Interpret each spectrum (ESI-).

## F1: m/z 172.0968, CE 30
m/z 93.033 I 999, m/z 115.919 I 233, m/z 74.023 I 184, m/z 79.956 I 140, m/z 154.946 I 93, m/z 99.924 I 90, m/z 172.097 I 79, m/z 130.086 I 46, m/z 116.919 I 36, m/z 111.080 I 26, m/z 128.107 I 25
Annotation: Ion C8H14NO3-, likely [M-H]- of C8H15NO3; structure open. Likely class: Carboxylic acids and derivatives. It comes off at 397 s.
Ranked candidates for C8H15NO3 [M-H]-: N-acetyl-l-leucine, CC(=O)NC(CC(C)C)C(=O)O 0.37 | N-acetyl-d-norleucine, CCCCC(NC(C)=O)C(=O)O 0.09 | N-Acetyl-allo-isoleucine, CCC(C)C(NC(C)=O)C(=O)O 0.08 | something else 0.46
Peak formulas, by exact mass: 74.023 = C2H4NO2- loss of C6H10O | 93.033 = C6H5O- loss of C2H9NO2 | 130.086 = C6H12NO2- loss of C2H2O | 172.097 = C8H14NO3- (precursor)

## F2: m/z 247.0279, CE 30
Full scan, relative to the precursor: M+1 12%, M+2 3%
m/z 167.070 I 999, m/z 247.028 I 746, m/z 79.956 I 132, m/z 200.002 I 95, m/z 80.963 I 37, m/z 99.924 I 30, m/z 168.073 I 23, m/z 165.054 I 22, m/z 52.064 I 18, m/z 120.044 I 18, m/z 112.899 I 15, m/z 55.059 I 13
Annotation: Ion C9H11O6S-, likely [M-H]- of C9H12O6S; structure open. Likely class: Organic sulfuric acids and derivatives. It comes off at 403 s.
Peak formulas, by exact mass: 167.070 = C9H11O3- loss of SO3 | 247.028 = C9H11O6S- (precursor)

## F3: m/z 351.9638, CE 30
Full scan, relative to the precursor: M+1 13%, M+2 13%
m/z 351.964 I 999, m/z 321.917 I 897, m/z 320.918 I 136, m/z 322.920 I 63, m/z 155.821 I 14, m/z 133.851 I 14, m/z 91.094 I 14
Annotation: Unassigned. It comes off at 406 s.

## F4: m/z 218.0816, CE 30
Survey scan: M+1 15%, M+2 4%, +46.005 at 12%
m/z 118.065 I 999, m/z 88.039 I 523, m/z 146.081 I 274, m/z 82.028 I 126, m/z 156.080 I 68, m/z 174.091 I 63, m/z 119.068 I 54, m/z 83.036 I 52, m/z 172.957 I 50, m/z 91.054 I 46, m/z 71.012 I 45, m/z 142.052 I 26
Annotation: Ion C12H12NO3-, likely [M-H]- of C12H13NO3; structure open. It comes off at 406 s.
Peak formulas, by exact mass: 71.012 = C3H3O2- | 82.028 = C4H4NO- | 88.039 = C3H6NO2- | 91.054 = C7H7- | 118.065 = C8H8N- | 156.080 = C11H10N- loss of CH2O3 | 174.091 = C11H12NO- loss of CO2

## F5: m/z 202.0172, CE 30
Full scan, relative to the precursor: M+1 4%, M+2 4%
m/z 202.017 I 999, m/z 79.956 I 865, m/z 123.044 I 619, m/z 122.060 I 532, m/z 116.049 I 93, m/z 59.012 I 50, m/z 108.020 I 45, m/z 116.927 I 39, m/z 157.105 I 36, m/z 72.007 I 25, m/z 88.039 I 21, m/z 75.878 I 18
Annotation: Ion C7H8NO4S-, likely [M-H]- of C7H9NO4S; structure open. It comes off at 412 s.
Ranked candidates for C7H9NO4S [M-H]-: NCc1cccc(OS(=O)(=O)O)c1 (in silico) 0.07 | 2-amino-p-cresol sulfate, Cc1ccc(OS(=O)(=O)O)cc1N 0.04 | something else 0.89
Peak formulas, by exact mass: 59.012 = C2H3O2- | 122.060 = C7H8NO- loss of SO3 | 123.044 = C7H7O2- loss of HNO2S | 202.017 = C7H8NO4S- (precursor)

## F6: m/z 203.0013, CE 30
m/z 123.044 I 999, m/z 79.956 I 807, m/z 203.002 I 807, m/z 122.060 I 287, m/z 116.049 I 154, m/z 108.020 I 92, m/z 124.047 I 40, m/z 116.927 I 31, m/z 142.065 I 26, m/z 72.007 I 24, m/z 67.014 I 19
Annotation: Ion C7H7O5S-, likely [M-H]- of C7H8O5S; structure open. Likely class: Organic sulfuric acids and derivatives. It comes off at 412 s.
Peak formulas, by exact mass: 123.044 = C7H7O2- loss of SO3 | 203.002 = C7H7O5S- (precursor)

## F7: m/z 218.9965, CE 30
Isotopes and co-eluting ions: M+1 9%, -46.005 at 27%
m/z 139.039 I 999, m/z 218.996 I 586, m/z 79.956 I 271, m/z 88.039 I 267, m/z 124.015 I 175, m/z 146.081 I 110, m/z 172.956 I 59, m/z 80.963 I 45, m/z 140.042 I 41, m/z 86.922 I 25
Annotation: The ion is C7H7O6S-. Likely class: Organic sulfuric acids and derivatives. It comes off at 413 s.
Peak formulas, by exact mass: 80.963 = HO3S- | 139.039 = C7H7O3- loss of SO3 | 218.996 = C7H7O6S- (precursor)

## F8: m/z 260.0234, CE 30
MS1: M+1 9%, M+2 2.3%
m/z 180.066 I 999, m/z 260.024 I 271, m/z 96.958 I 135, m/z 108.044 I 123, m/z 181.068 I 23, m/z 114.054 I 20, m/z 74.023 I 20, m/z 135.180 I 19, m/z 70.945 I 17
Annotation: Ion C9H10NO6S-, likely [M-H]- of C9H11NO6S; structure open. Likely class: Organic sulfuric acids and derivatives. It comes off at 415 s.
Ranked candidates for C9H11NO6S [M-H]-: CC(O)C(=O)Nc1ccccc1OS(=O)(=O)O (in silico) 0.16 | tyrosine O-sulfate, NC(Cc1ccc(OS(=O)(=O)O)cc1)C(=O)O 0.14 | something else 0.70
Peak formulas, by exact mass: 96.958 = HO4S- | 108.044 = C6H6NO- | 180.066 = C9H10NO3- loss of SO3 | 260.024 = C9H10NO6S- (precursor)

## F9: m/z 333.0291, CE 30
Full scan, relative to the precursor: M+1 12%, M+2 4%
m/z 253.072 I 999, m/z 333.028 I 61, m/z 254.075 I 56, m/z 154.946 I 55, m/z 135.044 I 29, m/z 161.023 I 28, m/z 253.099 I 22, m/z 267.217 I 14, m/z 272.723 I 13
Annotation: Ion C12H13O9S-, likely [M-H]- of C12H14O9S; structure open. It comes off at 419 s.
Ranked candidates for C12H14O9S [M-H]-: O=C(C=Cc1ccc(O)c(O)c1)OCC(CO)OS(=O)(=O)O (in silico) 0.07 | O=C(C=Cc1ccc(O)c(O)c1)OCC(O)COS(=O)(=O)O (in silico) 0.05 | something else 0.88
Peak formulas, by exact mass: 253.072 = C12H13O6- loss of SO3 | 333.028 = C12H13O9S- (precursor)

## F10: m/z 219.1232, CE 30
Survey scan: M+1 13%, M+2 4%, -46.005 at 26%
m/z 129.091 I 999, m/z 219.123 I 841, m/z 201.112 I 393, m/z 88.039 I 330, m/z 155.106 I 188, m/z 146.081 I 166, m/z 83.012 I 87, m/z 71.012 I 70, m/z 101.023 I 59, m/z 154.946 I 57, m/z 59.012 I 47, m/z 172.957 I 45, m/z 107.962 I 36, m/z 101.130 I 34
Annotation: The ion is C10H19O5-. It comes off at 426 s.
Peak formulas, by exact mass: 59.012 = C2H3O2- | 71.012 = C3H3O2- | 83.012 = C4H3O2- | 101.023 = C4H5O3- | 129.091 = C7H13O2- loss of C3H6O3 | 155.106 = C9H15O2- loss of CH2O2 + H2O | 201.112 = C10H17O4- loss of H2O | 219.123 = C10H19O5- (precursor)

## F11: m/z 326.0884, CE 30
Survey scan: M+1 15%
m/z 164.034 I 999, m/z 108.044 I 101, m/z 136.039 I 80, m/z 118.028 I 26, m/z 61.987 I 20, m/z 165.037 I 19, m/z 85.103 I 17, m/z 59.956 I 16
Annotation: HBOA + O-Hex, C14H17NO8, [M-H]-, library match (level 2). SMILES O=C1Nc2ccccc2OC1OC1OC(CO)C(O)C(O)C1O A positional isomer or stereoisomer could give the same spectrum. Belongs to Organooxygen compounds. It comes off at 430 s.
Peak formulas, by exact mass: 108.044 = C6H6NO- | 118.028 = C7H4NO- | 136.039 = C7H6NO2- | 164.034 = C8H6NO3-

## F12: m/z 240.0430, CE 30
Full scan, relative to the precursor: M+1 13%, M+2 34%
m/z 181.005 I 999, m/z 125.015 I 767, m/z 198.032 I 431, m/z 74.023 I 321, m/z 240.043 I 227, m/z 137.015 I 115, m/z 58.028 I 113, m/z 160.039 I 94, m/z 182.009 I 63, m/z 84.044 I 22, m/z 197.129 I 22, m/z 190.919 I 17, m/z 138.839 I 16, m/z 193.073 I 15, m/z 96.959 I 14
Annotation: Ion C11H11ClNO3-, likely [M-H]- of C11H12ClNO3; structure open. Likely class: Carboxylic acids and derivatives. It comes off at 432 s.
Ranked candidates for C11H12ClNO3 [M-H]-: N-acetyl-4-chlorophenylalanine, CC(=O)NC(Cc1ccc(Cl)cc1)C(=O)O 0.17 | 2-acetamido-3-(2-chlorophenyl)propanoic acid, CC(=O)NC(Cc1ccccc1Cl)C(=O)O 0.14 | 2-acetamido-3-(3-chlorophenyl)propanoic acid, CC(=O)NC(Cc1cccc(Cl)c1)C(=O)O 0.04 | something else 0.65
Peak formulas, by exact mass: 58.028 = C2H4NO- | 74.023 = C2H4NO2- | 125.015 = C7H6Cl- | 137.015 = C8H6Cl- | 160.039 = C9H6NO2- loss of C2H5ClO | 181.005 = C9H6ClO2- loss of C2H5NO | 198.032 = C9H9ClNO2- loss of C2H2O | 240.043 = C11H11ClNO3- (precursor)

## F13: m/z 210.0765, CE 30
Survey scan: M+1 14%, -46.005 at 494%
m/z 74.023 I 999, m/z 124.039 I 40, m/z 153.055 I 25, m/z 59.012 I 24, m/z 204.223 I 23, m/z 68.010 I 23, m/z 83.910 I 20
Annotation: Tentative composition C10H12NO4-. It comes off at 441 s.
Peak formulas, by exact mass: 74.023 = C2H4NO2- | 124.039 = C6H6NO2- loss of C4H6O2

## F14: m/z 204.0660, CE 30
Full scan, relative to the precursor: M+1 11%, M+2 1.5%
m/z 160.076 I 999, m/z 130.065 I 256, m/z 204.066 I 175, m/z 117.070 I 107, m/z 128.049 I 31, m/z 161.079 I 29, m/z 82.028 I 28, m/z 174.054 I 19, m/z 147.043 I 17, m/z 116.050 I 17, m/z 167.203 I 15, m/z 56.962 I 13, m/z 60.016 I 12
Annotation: The ion is C11H10NO3-. It comes off at 445 s.
Peak formulas, by exact mass: 117.070 = C9H9- loss of C2HNO3 | 130.065 = C9H8N- loss of C2H2O3 | 160.076 = C10H10NO- loss of CO2 | 204.066 = C11H10NO3- (precursor)

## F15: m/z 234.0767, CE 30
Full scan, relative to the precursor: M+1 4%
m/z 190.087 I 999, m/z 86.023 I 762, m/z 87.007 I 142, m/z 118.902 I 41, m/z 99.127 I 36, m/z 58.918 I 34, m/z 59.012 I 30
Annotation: Ion C12H12NO4-, likely [M-H]- of C12H13NO4; structure open. Likely class: Carboxylic acids and derivatives. It comes off at 446 s.
Ranked candidates for C12H13NO4 [M-H]-: 2-(2-oxopropanoylamino)-3-phenylpropanoic acid, CC(=O)C(=O)NC(Cc1ccccc1)C(=O)O 0.29 | 2-[[(2S)-oxirane-2-carbonyl]amino]-3-phenylpropanoic acid, O=C(O)C(Cc1ccccc1)NC(=O)C1CO1 0.05 | 2-(2-carboxyethylideneamino)-3-phenylpropanoic acid, O=C(O)CC=NC(Cc1ccccc1)C(=O)O 0.04 | something else 0.62
Peak formulas, by exact mass: 86.023 = C3H4NO2- | 87.007 = C3H3O3- | 190.087 = C11H12NO2- loss of CO2

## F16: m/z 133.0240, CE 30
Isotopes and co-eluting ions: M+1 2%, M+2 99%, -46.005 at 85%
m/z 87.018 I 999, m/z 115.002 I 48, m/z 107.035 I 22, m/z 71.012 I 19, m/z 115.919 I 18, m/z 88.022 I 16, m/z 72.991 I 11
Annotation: The ion is best explained as C3H5N2O4-. It comes off at 447 s.
Peak formulas, by exact mass: 87.018 = C2H3N2O2- loss of CH2O2

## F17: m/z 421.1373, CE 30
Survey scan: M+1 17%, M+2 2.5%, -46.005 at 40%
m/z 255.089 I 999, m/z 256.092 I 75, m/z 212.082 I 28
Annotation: The ion is C18H21N4O8-. Likely class: Pteridines and derivatives. It comes off at 453 s.
Peak formulas, by exact mass: 255.089 = C13H11N4O2-

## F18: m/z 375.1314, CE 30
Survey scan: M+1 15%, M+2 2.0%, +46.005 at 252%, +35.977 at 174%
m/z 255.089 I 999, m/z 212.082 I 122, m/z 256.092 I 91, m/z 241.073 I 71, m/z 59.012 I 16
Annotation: Riboflavin, C17H20N4O6, [M-H]-, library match (level 2). SMILES Cc1cc2nc3c(=O)[nH]c(=O)nc-3n(CC(O)C(O)C(O)CO)c2cc1C. Belongs to Organoheterocyclic compounds > Pteridines and derivatives. It comes off at 453 s.
Peak formulas, by exact mass: 241.073 = C12H9N4O2- from *n1c2nc(=O)[nH]c(=O)c-2nc2cc(C)c(C)cc21 | 255.089 = C13H11N4O2- from *Cn1c2nc(=O)[nH]c(=O)c-2nc2cc(C)c(C)cc21

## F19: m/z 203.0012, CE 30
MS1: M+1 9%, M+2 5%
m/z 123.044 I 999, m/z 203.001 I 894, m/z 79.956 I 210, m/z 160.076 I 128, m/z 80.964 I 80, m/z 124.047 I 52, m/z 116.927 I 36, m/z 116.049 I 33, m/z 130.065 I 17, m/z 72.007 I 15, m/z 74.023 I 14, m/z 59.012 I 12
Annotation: Ion C7H7O5S-, likely [M-H]- of C7H8O5S; structure open. Likely class: Organic sulfuric acids and derivatives. It comes off at 455 s.
Peak formulas, by exact mass: 80.964 = HO3S- | 123.044 = C7H7O2- loss of SO3 | 203.001 = C7H7O5S- (precursor)

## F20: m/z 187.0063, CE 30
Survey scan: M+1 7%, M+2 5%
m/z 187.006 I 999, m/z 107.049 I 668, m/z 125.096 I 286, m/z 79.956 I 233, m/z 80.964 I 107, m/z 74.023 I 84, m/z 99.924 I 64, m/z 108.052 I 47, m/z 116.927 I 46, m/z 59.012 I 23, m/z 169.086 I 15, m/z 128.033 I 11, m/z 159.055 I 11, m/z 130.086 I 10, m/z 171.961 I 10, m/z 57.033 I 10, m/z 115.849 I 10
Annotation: Ion C7H7O4S-, likely [M-H]- of C7H8O4S; structure open. Likely class: Organic sulfuric acids and derivatives. It comes off at 468 s.
Ranked candidates for C7H8O4S [M-H]-: o-cresol sulfate, Cc1ccccc1OS(=O)(=O)O 0.10 | p-Cresol sulfate, Cc1ccc(OS(=O)(=O)O)cc1 0.09 | (3-methylphenyl) hydrogen sulfate, Cc1cccc(OS(=O)(=O)O)c1 0.04 | something else 0.77
Peak formulas, by exact mass: 80.964 = HO3S- | 107.049 = C7H7O- loss of SO3 | 187.006 = C7H7O4S- (precursor)

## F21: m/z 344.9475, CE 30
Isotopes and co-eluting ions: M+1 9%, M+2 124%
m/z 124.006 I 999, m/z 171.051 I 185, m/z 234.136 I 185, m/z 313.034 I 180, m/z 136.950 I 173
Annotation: Not annotated. It comes off at 471 s.

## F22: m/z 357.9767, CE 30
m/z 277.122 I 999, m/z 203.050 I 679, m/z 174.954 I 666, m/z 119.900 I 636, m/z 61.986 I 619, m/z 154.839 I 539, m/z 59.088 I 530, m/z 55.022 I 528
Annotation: Not annotated. It comes off at 473 s.

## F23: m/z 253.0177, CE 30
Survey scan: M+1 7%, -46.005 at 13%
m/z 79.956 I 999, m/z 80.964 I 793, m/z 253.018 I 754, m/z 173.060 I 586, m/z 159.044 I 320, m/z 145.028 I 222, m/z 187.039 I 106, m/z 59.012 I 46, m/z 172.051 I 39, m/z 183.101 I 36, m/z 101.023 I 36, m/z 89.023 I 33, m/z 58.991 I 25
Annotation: The ion is C11H9O5S-. Likely class: Naphthalenes. It comes off at 476 s.
Peak formulas, by exact mass: 59.012 = C2H3O2- | 80.964 = HO3S- | 145.028 = C9H5O2- | 159.044 = C10H7O2- loss of CH2O3S | 173.060 = C11H9O2- loss of SO3 | 187.039 = C11H7O3- loss of H2O2S | 253.018 = C11H9O5S- (precursor)

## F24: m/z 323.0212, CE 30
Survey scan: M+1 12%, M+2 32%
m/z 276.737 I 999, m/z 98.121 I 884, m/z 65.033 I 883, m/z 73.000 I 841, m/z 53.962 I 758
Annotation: Not annotated. It comes off at 496 s.

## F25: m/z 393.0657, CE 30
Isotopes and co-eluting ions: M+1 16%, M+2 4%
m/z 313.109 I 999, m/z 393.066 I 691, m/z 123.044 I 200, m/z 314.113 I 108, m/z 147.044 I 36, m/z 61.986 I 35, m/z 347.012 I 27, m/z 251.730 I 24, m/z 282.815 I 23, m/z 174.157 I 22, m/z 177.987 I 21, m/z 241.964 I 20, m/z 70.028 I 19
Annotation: Ion C18H17O8S-, likely [M-H]- of C18H18O8S; structure open. It comes off at 507 s.
Peak formulas, by exact mass: 123.044 = C7H7O2- | 313.109 = C18H17O5- loss of SO3

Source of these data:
Organism or sample type: Mus musculus
MS platform: Thermo Q Exactive Orbitrap
Preparation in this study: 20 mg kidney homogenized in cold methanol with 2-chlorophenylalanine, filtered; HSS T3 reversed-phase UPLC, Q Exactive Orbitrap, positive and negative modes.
Time: day 21 after surgery
Strain: C57BL/6
Treatment: unilateral ischemia-reperfusion (UIR)
Material: kidney
Method: negative mode
Study: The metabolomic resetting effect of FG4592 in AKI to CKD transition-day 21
